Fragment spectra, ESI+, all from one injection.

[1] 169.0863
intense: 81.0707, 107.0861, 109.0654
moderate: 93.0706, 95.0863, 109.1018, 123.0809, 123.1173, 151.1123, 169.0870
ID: C9H13O3+; most likely C9H12O3 as [M+H]+. No structure assigned. (p = 0.78). Elutes at 16.7 min.
Assigned peaks: m/z 169.0870 C9H13O3+ (precursor) | m/z 123.0809 C8H11O+ (CH2O2 lost) | m/z 109.0654 C7H9O+ (C2H4O2 lost) | m/z 107.0861 C8H11+ (CH2O3 lost) | m/z 95.0863 C7H11+ (C2H2O3 lost) | m/z 93.0706 C7H9+ (C2H4O3 lost) | m/z 81.0707 C6H9+ (C3H4O3 lost)

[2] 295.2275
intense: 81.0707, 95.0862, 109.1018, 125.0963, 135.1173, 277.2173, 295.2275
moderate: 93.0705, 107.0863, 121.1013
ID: Ion formula C18H31O3+; adduct and structure open. (p = 1.00). Elutes at 16.8 min.
Assigned peaks: m/z 295.2275 C18H31O3+ (precursor) | m/z 277.2173 C18H29O2+ (H2O lost) | m/z 135.1173 C10H15+ | m/z 125.0963 C8H13O+ | m/z 121.1013 C9H13+ | m/z 109.1018 C8H13+ | m/z 107.0863 C8H11+ | m/z 95.0862 C7H11+ | m/z 93.0705 C7H9+ | m/z 81.0707 C6H9+

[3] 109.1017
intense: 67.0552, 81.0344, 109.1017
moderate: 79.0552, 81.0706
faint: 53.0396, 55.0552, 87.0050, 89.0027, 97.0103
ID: Ion formula C8H13+; adduct and structure open. (p = 1.00). Elutes at 17.0 min.
Assigned peaks: m/z 109.1017 C8H13+ (precursor) | m/z 81.0706 C6H9+ (C2H4 lost) | m/z 79.0552 C6H7+ (C2H6 lost) | m/z 67.0552 C5H7+ (C3H6 lost) | m/z 55.0552 C4H7+ (C4H6 lost)

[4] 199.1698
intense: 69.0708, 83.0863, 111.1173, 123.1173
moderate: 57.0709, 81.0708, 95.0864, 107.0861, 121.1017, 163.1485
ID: Ion formula C12H23O2+; adduct and structure open. (p = 1.00). Elutes at 16.7 min.
Assigned peaks: m/z 163.1485 C12H19+ (2 H2O lost) | m/z 123.1173 C9H15+ (C3H8O2 lost) | m/z 121.1017 C9H13+ (C3H10O2 lost) | m/z 111.1173 C8H15+ (C4H8O2 lost) | m/z 107.0861 C8H11+ (C4H12O2 lost) | m/z 95.0864 C7H11+ | m/z 83.0863 C6H11+ | m/z 81.0708 C6H9+ | m/z 69.0708 C5H9+ | m/z 57.0709 C4H9+

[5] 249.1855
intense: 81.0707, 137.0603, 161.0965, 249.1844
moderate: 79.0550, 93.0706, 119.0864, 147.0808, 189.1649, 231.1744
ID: No confident match or formula. Elutes at 16.7 min.

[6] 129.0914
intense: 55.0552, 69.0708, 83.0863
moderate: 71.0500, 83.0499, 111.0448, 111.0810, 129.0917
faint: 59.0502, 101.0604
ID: C7H13O2+; most likely C7H12O2 as [M+H]+. No structure assigned. (p = 0.90). Elutes at 16.8 min.
Assigned peaks: m/z 129.0917 C7H13O2+ (precursor) | m/z 111.0810 C7H11O+ (H2O lost) | m/z 101.0604 C5H9O2+ (C2H4 lost) | m/z 83.0863 C6H11+ (CH2O2 lost) | m/z 83.0499 C5H7O+ (C2H6O lost) | m/z 71.0500 C4H7O+ (C3H6O lost) | m/z 69.0708 C5H9+ (C2H4O2 lost) | m/z 59.0502 C3H7O+ (C4H6O lost) | m/z 55.0552 C4H7+ (C3H6O2 lost)

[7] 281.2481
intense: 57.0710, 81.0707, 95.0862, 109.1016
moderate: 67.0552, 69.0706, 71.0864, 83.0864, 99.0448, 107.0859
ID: Ion formula C18H33O2+; adduct and structure open. (p = 1.00). Elutes at 16.9 min.
Candidates for C18H32O2 [M+H]+, with the chance of each: octadec-9-ene-2,5-dione, CCCCCCCCC=CCCCC(=O)CCC(C)=O: 6% | none of these: 94%
Assigned peaks: m/z 109.1016 C8H13+ | m/z 107.0859 C8H11+ | m/z 99.0448 C5H7O2+ | m/z 95.0862 C7H11+ | m/z 83.0864 C6H11+ | m/z 81.0707 C6H9+ | m/z 71.0864 C5H11+ | m/z 69.0706 C5H9+ | m/z 67.0552 C5H7+ | m/z 57.0710 C4H9+

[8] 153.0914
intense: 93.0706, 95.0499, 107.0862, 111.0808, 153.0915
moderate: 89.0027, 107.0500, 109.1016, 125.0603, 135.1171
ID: Ion formula C9H13O2+; adduct and structure open. (p = 1.00). Elutes at 16.8 min.
Assigned peaks: m/z 153.0915 C9H13O2+ (precursor) | m/z 125.0603 C7H9O2+ (C2H4 lost) | m/z 111.0808 C7H11O+ (C2H2O lost) | m/z 109.1016 C8H13+ (CO2 lost) | m/z 107.0862 C8H11+ (CH2O2 lost) | m/z 107.0500 C7H7O+ (C2H6O lost) | m/z 95.0499 C6H7O+ (C3H6O lost) | m/z 93.0706 C7H9+ (C2H4O2 lost)

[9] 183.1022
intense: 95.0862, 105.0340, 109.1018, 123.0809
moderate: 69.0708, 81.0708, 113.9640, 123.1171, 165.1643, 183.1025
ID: C10H15O3+; most likely C10H14O3 as [M+H]+. No structure assigned. (p = 0.97). Elutes at 17.0 min.
Assigned peaks: m/z 183.1025 C10H15O3+ (precursor) | m/z 123.0809 C8H11O+ (C2H4O2 lost) | m/z 109.1018 C8H13+ (C2H2O3 lost) | m/z 105.0340 C7H5O+ (C3H10O2 lost) | m/z 95.0862 C7H11+ (C3H4O3 lost) | m/z 81.0708 C6H9+ | m/z 69.0708 C5H9+

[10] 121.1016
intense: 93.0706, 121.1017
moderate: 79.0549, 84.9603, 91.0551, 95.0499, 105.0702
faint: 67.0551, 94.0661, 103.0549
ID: Ion formula C9H13+; adduct and structure open. (p = 1.00). Elutes at 16.7 min.
Candidates for C9H14O [M+H-H2O]+, with the chance of each: 2-methylocta-3,5,7-trien-2-ol, C=CC=CC=CC(C)(C)O: 6% | nona-3,5,7-trien-2-ol, CC=CC=CC=CC(C)O: 6% | 2,6-dimethylhept-5-en-3-yn-2-ol, CC(C)=CC#CC(C)(C)O: 4% | none of these: 84%
Assigned peaks: m/z 121.1017 C9H13+ (precursor) | m/z 105.0702 C8H9+ (CH4 lost) | m/z 93.0706 C7H9+ (C2H4 lost) | m/z 91.0551 C7H7+ (C2H6 lost) | m/z 79.0549 C6H7+ (C3H6 lost) | m/z 67.0551 C5H7+ (C4H6 lost)

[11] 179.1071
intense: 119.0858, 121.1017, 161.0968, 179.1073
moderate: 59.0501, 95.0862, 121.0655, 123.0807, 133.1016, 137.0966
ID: Ion formula C11H15O2+; adduct and structure open. (p = 1.00). Elutes at 16.7 min.
Assigned peaks: m/z 179.1073 C11H15O2+ (precursor) | m/z 161.0968 C11H13O+ (H2O lost) | m/z 137.0966 C9H13O+ (C2H2O lost) | m/z 133.1016 C10H13+ (CH2O2 lost) | m/z 123.0807 C8H11O+ (C3H4O lost) | m/z 121.1017 C9H13+ (C2H2O2 lost) | m/z 121.0655 C8H9O+ (C3H6O lost) | m/z 119.0858 C9H11+ (C2H4O2 lost) | m/z 95.0862 C7H11+ (C4H4O2 lost) | m/z 59.0501 C3H7O+

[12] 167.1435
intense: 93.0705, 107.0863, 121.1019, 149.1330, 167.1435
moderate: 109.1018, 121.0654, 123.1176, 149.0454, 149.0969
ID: Ion formula C11H19O+; adduct and structure open. (p = 1.00). Elutes at 16.9 min.
Assigned peaks: m/z 167.1435 C11H19O+ (precursor) | m/z 149.1330 C11H17+ (H2O lost) | m/z 123.1176 C9H15+ (C2H4O lost) | m/z 121.1019 C9H13+ (C2H6O lost) | m/z 109.1018 C8H13+ (C3H6O lost) | m/z 107.0863 C8H11+ (C3H8O lost) | m/z 93.0705 C7H9+ (C4H10O lost)

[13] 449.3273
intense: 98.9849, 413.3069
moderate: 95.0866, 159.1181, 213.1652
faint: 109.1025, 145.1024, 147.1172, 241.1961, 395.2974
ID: Ion formula C27H45O5+; adduct and structure open. (p = 1.00). Elutes at 16.9 min.
Assigned peaks: m/z 413.3069 C27H41O3+ (2 H2O lost) | m/z 395.2974 C27H39O2+ (3 H2O lost) | m/z 241.1961 C18H25+ | m/z 213.1652 C16H21+ | m/z 159.1181 C12H15+ | m/z 147.1172 C11H15+ | m/z 145.1024 C11H13+ | m/z 109.1025 C8H13+ | m/z 95.0866 C7H11+

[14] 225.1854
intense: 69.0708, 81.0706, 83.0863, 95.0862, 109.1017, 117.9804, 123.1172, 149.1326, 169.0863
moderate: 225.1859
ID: Ion formula C14H25O2+; adduct and structure open. (p = 1.00). Elutes at 16.9 min.
Assigned peaks: m/z 225.1859 C14H25O2+ (precursor) | m/z 149.1326 C11H17+ (C3H8O2 lost) | m/z 123.1172 C9H15+ | m/z 109.1017 C8H13+ | m/z 95.0862 C7H11+ | m/z 83.0863 C6H11+ | m/z 81.0706 C6H9+ | m/z 69.0708 C5H9+

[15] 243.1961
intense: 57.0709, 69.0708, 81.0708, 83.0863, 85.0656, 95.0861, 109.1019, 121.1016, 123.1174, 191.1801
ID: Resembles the [M+H]+ spectrum of FA 14:1 (m/z 227.2006); the precursor differs by +O. So [M+H]+ of C14H26O3. The link is tentative. Elutes at 16.8 min.
Assigned peaks: m/z 123.1174 C9H15+ | m/z 121.1016 C9H13+ | m/z 109.1019 C8H13+ | m/z 95.0861 C7H11+ | m/z 85.0656 C5H9O+ | m/z 83.0863 C6H11+ | m/z 81.0708 C6H9+ | m/z 69.0708 C5H9+ | m/z 57.0709 C4H9+

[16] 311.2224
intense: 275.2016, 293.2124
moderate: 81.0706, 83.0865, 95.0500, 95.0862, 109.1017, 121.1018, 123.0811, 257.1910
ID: Ion formula C18H31O4+; adduct and structure open. (p = 1.00). Elutes at 17.0 min.
Assigned peaks: m/z 293.2124 C18H29O3+ (H2O lost) | m/z 275.2016 C18H27O2+ (2 H2O lost) | m/z 257.1910 C18H25O+ (3 H2O lost) | m/z 123.0811 C8H11O+ | m/z 121.1018 C9H13+ | m/z 109.1017 C8H13+ | m/z 95.0862 C7H11+ | m/z 95.0500 C6H7O+ | m/z 83.0865 C6H11+ | m/z 81.0706 C6H9+

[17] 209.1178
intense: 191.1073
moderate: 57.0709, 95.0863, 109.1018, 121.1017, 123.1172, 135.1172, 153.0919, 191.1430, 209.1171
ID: C12H17O3+; most likely C12H16O3 as [M+H]+. No structure assigned. (p = 0.84). Elutes at 16.9 min.
Assigned peaks: m/z 209.1171 C12H17O3+ (precursor) | m/z 191.1073 C12H15O2+ (H2O lost) | m/z 153.0919 C9H13O2+ (C3H4O lost) | m/z 135.1172 C10H15+ (C2H2O3 lost) | m/z 123.1172 C9H15+ (C3H2O3 lost) | m/z 121.1017 C9H13+ (C3H4O3 lost) | m/z 109.1018 C8H13+ | m/z 95.0863 C7H11+ | m/z 57.0709 C4H9+

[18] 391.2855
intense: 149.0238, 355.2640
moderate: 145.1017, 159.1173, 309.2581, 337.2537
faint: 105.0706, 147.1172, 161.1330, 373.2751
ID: C24H39O4+; most likely C24H38O4 as [M+H]+. No structure assigned. Class: Steroids and steroid derivatives. (p = 0.79). Elutes at 16.9 min.
Candidates for C24H38O4 [M+H]+, with the chance of each: CC(CCC(=O)O)C1CCC2C3CC(=O)C4CC(O)CCC4(C)C3CCC12C: 9% | 3beta,7beta-Dihydroxychol-5-en-24-oic Acid, CC(CCC(=O)O)C1CCC2C3C(O)C=C4CC(O)CCC4(C)C3CCC12C: 5% | none of these: 86%
Assigned peaks: m/z 373.2751 C24H37O3+ (H2O lost) | m/z 355.2640 C24H35O2+ (2 H2O lost) | m/z 337.2537 C24H33O+ (3 H2O lost) | m/z 309.2581 C23H33+ (CH6O4 lost) | m/z 161.1330 C12H17+ | m/z 159.1173 C12H15+ | m/z 149.0238 C8H5O3+ | m/z 147.1172 C11H15+ | m/z 145.1017 C11H13+ | m/z 105.0706 C8H9+

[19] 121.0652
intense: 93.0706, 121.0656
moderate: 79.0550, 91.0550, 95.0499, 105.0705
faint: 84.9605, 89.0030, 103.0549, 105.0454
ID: Ion formula C8H9O+; adduct and structure open. (p = 1.00). Elutes at 16.7 min.
Assigned peaks: m/z 121.0656 C8H9O+ (precursor) | m/z 103.0549 C8H7+ (H2O lost) | m/z 95.0499 C6H7O+ (C2H2 lost) | m/z 93.0706 C7H9+ (CO lost) | m/z 91.0550 C7H7+ (CH2O lost) | m/z 79.0550 C6H7+ (C2H2O lost)

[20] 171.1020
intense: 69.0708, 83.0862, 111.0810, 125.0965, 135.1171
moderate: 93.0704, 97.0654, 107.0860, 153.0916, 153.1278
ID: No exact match. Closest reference: 6-[(2Z)-pent-2-en-1-yl]oxan-2-one, CCC=CCC1CCCC(=O)O1 ([M+H]+ 169.1223), shifted by +1.9793 (+O -CH2). That gives C9H14O3 ([M+H]+). The scaffold is a hypothesis. Elutes at 16.7 min.
Assigned peaks: m/z 153.0916 C9H13O2+ (H2O lost) | m/z 125.0965 C8H13O+ (CH2O2 lost) | m/z 111.0810 C7H11O+ (C2H4O2 lost) | m/z 107.0860 C8H11+ (CH2O2 + H2O lost) | m/z 97.0654 C6H9O+ (C3H6O2 lost) | m/z 93.0704 C7H9+ (C2H6O3 lost) | m/z 83.0862 C6H11+ (C3H4O3 lost) | m/z 69.0708 C5H9+

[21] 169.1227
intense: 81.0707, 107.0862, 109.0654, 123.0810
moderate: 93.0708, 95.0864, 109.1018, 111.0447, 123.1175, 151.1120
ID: Ion formula C10H17O2+; adduct and structure open. (p = 1.00). Elutes at 16.8 min.
Assigned peaks: m/z 151.1120 C10H15O+ (H2O lost) | m/z 123.1175 C9H15+ (CH2O2 lost) | m/z 123.0810 C8H11O+ (C2H6O lost) | m/z 111.0447 C6H7O2+ (C4H10 lost) | m/z 109.1018 C8H13+ (C2H4O2 lost) | m/z 109.0654 C7H9O+ (C3H8O lost) | m/z 107.0862 C8H11+ (C2H6O2 lost) | m/z 95.0864 C7H11+ (C3H6O2 lost) | m/z 93.0708 C7H9+ (C3H8O2 lost) | m/z 81.0707 C6H9+ (C4H8O2 lost)

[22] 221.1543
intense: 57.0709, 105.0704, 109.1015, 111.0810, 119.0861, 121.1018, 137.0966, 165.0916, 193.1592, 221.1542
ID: Ion formula C14H21O2+; adduct and structure open. (p = 1.00). Elutes at 16.8 min.
Assigned peaks: m/z 221.1542 C14H21O2+ (precursor) | m/z 193.1592 C13H21O+ (CO lost) | m/z 165.0916 C10H13O2+ (C4H8 lost) | m/z 137.0966 C9H13O+ (C5H8O lost) | m/z 121.1018 C9H13+ | m/z 119.0861 C9H11+ | m/z 111.0810 C7H11O+ | m/z 109.1015 C8H13+ | m/z 105.0704 C8H9+ | m/z 57.0709 C4H9+

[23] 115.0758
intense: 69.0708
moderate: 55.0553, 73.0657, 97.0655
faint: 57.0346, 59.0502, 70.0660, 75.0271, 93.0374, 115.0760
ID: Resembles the [M+H]+ spectrum of Mevalolactone (CC1(O)CCOC(=O)C1, m/z 131.0703); the precursor differs by -O. Likely C6H10O2, observed as [M+H]+. Probably one oxygen fewer (a deoxy form); the site is not known. The formula is firmer than the structure. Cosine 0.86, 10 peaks. Elutes at 16.8 min.
Assigned peaks: m/z 115.0760 C6H11O2+ (precursor) | m/z 97.0655 C6H9O+ (H2O lost) | m/z 73.0657 C4H9O+ (C2H2O lost) | m/z 69.0708 C5H9+ (CH2O2 lost) | m/z 59.0502 C3H7O+ (C3H4O lost) | m/z 55.0553 C4H7+ (C2H4O2 lost)

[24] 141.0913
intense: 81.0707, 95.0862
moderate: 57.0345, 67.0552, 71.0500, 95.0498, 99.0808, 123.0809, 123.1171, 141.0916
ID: C8H13O2+; most likely C8H12O2 as [M+H]+. No structure assigned. (p = 0.81). Elutes at 16.7 min.
Assigned peaks: m/z 141.0916 C8H13O2+ (precursor) | m/z 123.0809 C8H11O+ (H2O lost) | m/z 99.0808 C6H11O+ (C2H2O lost) | m/z 95.0862 C7H11+ (CH2O2 lost) | m/z 95.0498 C6H7O+ (C2H6O lost) | m/z 81.0707 C6H9+ (C2H4O2 lost) | m/z 71.0500 C4H7O+ (C4H6O lost) | m/z 67.0552 C5H7+ (C3H6O2 lost) | m/z 57.0345 C3H5O+ (C5H8O lost)

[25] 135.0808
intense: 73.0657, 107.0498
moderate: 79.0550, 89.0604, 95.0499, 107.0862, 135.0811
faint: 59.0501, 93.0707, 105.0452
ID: Ion formula C9H11O+; adduct and structure open. (p = 1.00). Elutes at 16.8 min.
Assigned peaks: m/z 135.0811 C9H11O+ (precursor) | m/z 107.0862 C8H11+ (CO lost) | m/z 107.0498 C7H7O+ (C2H4 lost) | m/z 95.0499 C6H7O+ (C3H4 lost) | m/z 93.0707 C7H9+ (C2H2O lost) | m/z 79.0550 C6H7+ (C3H4O lost) | m/z 59.0501 C3H7O+ (C6H4 lost)

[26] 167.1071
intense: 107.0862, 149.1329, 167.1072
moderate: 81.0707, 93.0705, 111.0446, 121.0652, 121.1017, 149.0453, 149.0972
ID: Ion formula C10H15O2+; adduct and structure open. May be an in-source fragment. (p = 1.00). Elutes at 16.9 min.
Assigned peaks: m/z 167.1072 C10H15O2+ (precursor) | m/z 149.0972 C10H13O+ (H2O lost) | m/z 121.1017 C9H13+ (CH2O2 lost) | m/z 121.0652 C8H9O+ (C2H6O lost) | m/z 111.0446 C6H7O2+ (C4H8 lost) | m/z 107.0862 C8H11+ (C2H4O2 lost) | m/z 93.0705 C7H9+ (C3H6O2 lost) | m/z 81.0707 C6H9+ (C4H6O2 lost)

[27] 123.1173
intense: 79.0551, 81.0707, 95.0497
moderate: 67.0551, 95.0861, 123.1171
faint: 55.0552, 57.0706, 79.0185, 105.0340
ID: Ion formula C9H15+; adduct and structure open. (p = 1.00) Co-elutes with scan 21, which gives this ion as a fragment: possibly formed in the source. Elutes at 16.8 min.
Assigned peaks: m/z 123.1171 C9H15+ (precursor) | m/z 95.0861 C7H11+ (C2H4 lost) | m/z 81.0707 C6H9+ (C3H6 lost) | m/z 79.0551 C6H7+ (C3H8 lost) | m/z 67.0551 C5H7+ (C4H8 lost) | m/z 57.0706 C4H9+ (C5H6 lost) | m/z 55.0552 C4H7+ (C5H8 lost)

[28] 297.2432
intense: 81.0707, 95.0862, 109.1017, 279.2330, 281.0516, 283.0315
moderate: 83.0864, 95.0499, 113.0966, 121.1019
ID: Ion formula C18H33O3+; adduct and structure open. (p = 1.00). Elutes at 16.8 min.
Assigned peaks: m/z 279.2330 C18H31O2+ (H2O lost) | m/z 121.1019 C9H13+ | m/z 113.0966 C7H13O+ | m/z 109.1017 C8H13+ | m/z 95.0862 C7H11+ | m/z 95.0499 C6H7O+ | m/z 83.0864 C6H11+ | m/z 81.0707 C6H9+

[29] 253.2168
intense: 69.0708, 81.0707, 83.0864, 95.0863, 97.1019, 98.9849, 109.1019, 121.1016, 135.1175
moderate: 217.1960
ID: Ion formula C16H29O2+; adduct and structure open. (p = 1.00). Elutes at 16.9 min.
Assigned peaks: m/z 217.1960 C16H25+ (2 H2O lost) | m/z 135.1175 C10H15+ | m/z 121.1016 C9H13+ | m/z 109.1019 C8H13+ | m/z 97.1019 C7H13+ | m/z 95.0863 C7H11+ | m/z 83.0864 C6H11+ | m/z 81.0707 C6H9+ | m/z 69.0708 C5H9+

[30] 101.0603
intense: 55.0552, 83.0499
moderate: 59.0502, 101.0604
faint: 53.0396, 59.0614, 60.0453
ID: C5H9O2+; most likely C5H8O2 as [M+H]+. No structure assigned. (p = 1.00). Elutes at 16.8 min.
Candidates for C5H8O2 [M+H]+, with the chance of each: Gamma-Valerolactone, CC1CCC(=O)O1: 27% | 4-ethyloxetan-2-one, CCC1CC(=O)O1: 4% | 5-valerolactone, O=C1CCCCO1: 4% | pent-2-enoic acid, CCC=CC(=O)O: 4% | none of these: 61%
Assigned peaks: m/z 101.0604 C5H9O2+ (precursor) | m/z 83.0499 C5H7O+ (H2O lost) | m/z 59.0502 C3H7O+ (C2H2O lost) | m/z 55.0552 C4H7+ (CH2O2 lost)

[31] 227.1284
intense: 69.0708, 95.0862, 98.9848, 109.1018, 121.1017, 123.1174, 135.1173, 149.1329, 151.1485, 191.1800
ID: C12H19O4+; most likely C12H18O4 as [M+H]+. No structure assigned. (p = 0.93). Elutes at 16.8 min.
Assigned peaks: m/z 149.1329 C11H17+ (CH2O4 lost) | m/z 135.1173 C10H15+ (C2H4O4 lost) | m/z 123.1174 C9H15+ | m/z 121.1017 C9H13+ | m/z 109.1018 C8H13+ | m/z 95.0862 C7H11+ | m/z 69.0708 C5H9+

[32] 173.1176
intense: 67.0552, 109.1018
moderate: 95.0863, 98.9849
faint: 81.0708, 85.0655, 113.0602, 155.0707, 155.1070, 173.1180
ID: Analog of FA 9:2; mass difference +18.0106, +H2O. Ion formula C9H17O3+. Most simply water added: a hydrated form, or a less dehydrated ion of the same compound, position undetermined. The scaffold is a hypothesis. Elutes at 16.9 min.
Assigned peaks: m/z 173.1180 C9H17O3+ (precursor) | m/z 155.1070 C9H15O2+ (H2O lost) | m/z 113.0602 C6H9O2+ (C3H8O lost) | m/z 109.1018 C8H13+ (CH2O2 + H2O lost) | m/z 95.0863 C7H11+ (C2H6O3 lost) | m/z 85.0655 C5H9O+ (C4H8O2 lost) | m/z 81.0708 C6H9+ (C3H8O3 lost) | m/z 67.0552 C5H7+

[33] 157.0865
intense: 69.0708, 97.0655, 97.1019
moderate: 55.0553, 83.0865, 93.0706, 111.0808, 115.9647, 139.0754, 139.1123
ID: Ion formula C8H13O3+; adduct and structure open. (p = 0.99). Elutes at 17.0 min.
Assigned peaks: m/z 139.0754 C8H11O2+ (H2O lost) | m/z 111.0808 C7H11O+ (CH2O2 lost) | m/z 97.0655 C6H9O+ (C2H4O2 lost) | m/z 93.0706 C7H9+ (CH2O2 + H2O lost) | m/z 83.0865 C6H11+ (C2H2O3 lost) | m/z 69.0708 C5H9+ (C3H4O3 lost) | m/z 55.0553 C4H7+

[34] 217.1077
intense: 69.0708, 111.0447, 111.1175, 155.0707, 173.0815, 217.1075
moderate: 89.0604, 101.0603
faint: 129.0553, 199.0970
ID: Best ion formula, uncertain: C10H17O5+. (p = 0.82). Elutes at 16.9 min.
Assigned peaks: m/z 217.1075 C10H17O5+ (precursor) | m/z 199.0970 C10H15O4+ (H2O lost) | m/z 173.0815 C8H13O4+ (C2H4O lost) | m/z 155.0707 C8H11O3+ (C2H6O2 lost) | m/z 129.0553 C6H9O3+ (C4H8O2 lost) | m/z 111.1175 C8H15+ | m/z 111.0447 C6H7O2+ | m/z 101.0603 C5H9O2+ | m/z 89.0604 C4H9O2+ | m/z 69.0708 C5H9+

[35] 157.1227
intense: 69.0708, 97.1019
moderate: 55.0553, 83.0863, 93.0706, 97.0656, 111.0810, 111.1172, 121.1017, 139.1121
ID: Ion formula C9H17O2+; adduct and structure open. (p = 1.00). Elutes at 16.7 min.
Assigned peaks: m/z 139.1121 C9H15O+ (H2O lost) | m/z 121.1017 C9H13+ (2 H2O lost) | m/z 111.1172 C8H15+ (CH2O2 lost) | m/z 111.0810 C7H11O+ (C2H6O lost) | m/z 97.1019 C7H13+ (C2H4O2 lost) | m/z 97.0656 C6H9O+ (C3H8O lost) | m/z 93.0706 C7H9+ (C2H8O2 lost) | m/z 83.0863 C6H11+ (C3H6O2 lost) | m/z 69.0708 C5H9+ (C4H8O2 lost) | m/z 55.0553 C4H7+

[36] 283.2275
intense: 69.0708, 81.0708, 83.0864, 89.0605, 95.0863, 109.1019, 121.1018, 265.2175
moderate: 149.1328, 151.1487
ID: Level 3: related to FA 16:1, with +CO (+27.9949 Da). So [M+H]+ of C17H30O3. The formula is firmer than the structure. Elutes at 16.7 min.
Assigned peaks: m/z 265.2175 C17H29O2+ (H2O lost) | m/z 151.1487 C11H19+ | m/z 149.1328 C11H17+ | m/z 121.1018 C9H13+ | m/z 109.1019 C8H13+ | m/z 95.0863 C7H11+ | m/z 83.0864 C6H11+ | m/z 81.0708 C6H9+ | m/z 69.0708 C5H9+

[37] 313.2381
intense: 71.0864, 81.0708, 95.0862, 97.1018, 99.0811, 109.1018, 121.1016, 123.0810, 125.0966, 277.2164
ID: Level 3: related to FA 18:2;O, with +O (+15.9949 Da). Formula C18H32O4, [M+H]+. Suggests an extra oxygen (hydroxylated or oxidized form). The link is tentative. Elutes at 16.9 min.
Assigned peaks: m/z 277.2164 C18H29O2+ (2 H2O lost) | m/z 125.0966 C8H13O+ | m/z 123.0810 C8H11O+ | m/z 121.1016 C9H13+ | m/z 109.1018 C8H13+ | m/z 99.0811 C6H11O+ | m/z 97.1018 C7H13+ | m/z 95.0862 C7H11+ | m/z 81.0708 C6H9+ | m/z 71.0864 C5H11+

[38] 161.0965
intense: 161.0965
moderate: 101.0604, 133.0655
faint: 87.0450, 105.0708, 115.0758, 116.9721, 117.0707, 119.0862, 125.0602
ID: Ion formula C11H13O+; adduct and structure open. (p = 0.99). Elutes at 16.9 min.
Candidates for C11H14O2 [M+H-H2O]+, with the chance of each: 3-(4-ethylphenyl)propanoic Acid, CCc1ccc(CCC(=O)O)cc1: 11% | Ethyl 3-phenylpropionate, CCOC(=O)CCc1ccccc1: 4% | none of these: 85%
Assigned peaks: m/z 161.0965 C11H13O+ (precursor) | m/z 133.0655 C9H9O+ (C2H4 lost) | m/z 119.0862 C9H11+ (C2H2O lost) | m/z 117.0707 C9H9+ (C2H4O lost) | m/z 105.0708 C8H9+ (C3H4O lost)

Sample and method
Source: Mus musculus
MS platform: Q-Exactive
Study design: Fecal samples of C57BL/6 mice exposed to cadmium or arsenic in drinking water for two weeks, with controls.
Method: nanoLC Q-Exactive positive DDA
Time: 2 weeks exposure
Strain: C57BL/6
Material: feces
Medium: drinking water
Project: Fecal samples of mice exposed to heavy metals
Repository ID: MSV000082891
